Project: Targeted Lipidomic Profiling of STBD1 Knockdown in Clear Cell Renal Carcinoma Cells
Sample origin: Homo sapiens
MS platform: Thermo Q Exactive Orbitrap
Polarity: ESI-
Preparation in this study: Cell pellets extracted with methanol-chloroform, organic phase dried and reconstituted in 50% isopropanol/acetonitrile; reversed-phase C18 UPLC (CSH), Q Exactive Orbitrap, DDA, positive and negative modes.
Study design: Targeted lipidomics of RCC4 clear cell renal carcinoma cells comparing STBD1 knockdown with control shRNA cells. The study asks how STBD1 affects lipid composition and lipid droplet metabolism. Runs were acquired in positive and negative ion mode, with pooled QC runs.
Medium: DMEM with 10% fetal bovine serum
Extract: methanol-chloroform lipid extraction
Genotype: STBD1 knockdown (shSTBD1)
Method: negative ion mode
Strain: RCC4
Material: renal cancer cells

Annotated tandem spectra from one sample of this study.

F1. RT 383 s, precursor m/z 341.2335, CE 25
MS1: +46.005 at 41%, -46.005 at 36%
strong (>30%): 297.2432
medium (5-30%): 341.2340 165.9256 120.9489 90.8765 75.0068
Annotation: The ion is C19H33O5-. Confidence 0.94.
Peak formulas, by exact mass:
297.2432 = C18H33O3- loss of CO2
341.2340 = C19H33O5- precursor

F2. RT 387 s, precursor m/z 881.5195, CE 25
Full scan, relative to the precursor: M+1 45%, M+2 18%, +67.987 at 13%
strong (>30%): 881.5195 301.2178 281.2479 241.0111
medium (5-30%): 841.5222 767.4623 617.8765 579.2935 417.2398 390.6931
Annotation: Fragments are those of a phosphatidylinositol. Mass fits PI 18:1_20:5, C47H79O13P, as [M-H]-.
Peak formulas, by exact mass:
241.0111 = C6H10O8P-
281.2479 = C18H33O2-
301.2178 = C20H29O2-
417.2398 = C21H38O6P-
579.2935 = C27H48O11P-
881.5195 = C47H78O13P- precursor

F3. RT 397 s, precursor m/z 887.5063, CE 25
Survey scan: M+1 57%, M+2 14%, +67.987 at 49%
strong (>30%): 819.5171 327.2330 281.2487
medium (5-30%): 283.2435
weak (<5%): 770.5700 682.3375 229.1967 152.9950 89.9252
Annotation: Best ion formula, uncertain: C47H77NaO12P-.
Peak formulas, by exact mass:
281.2487 = C18H33O2-
283.2435 = C21H31-
327.2330 = C22H31O2-
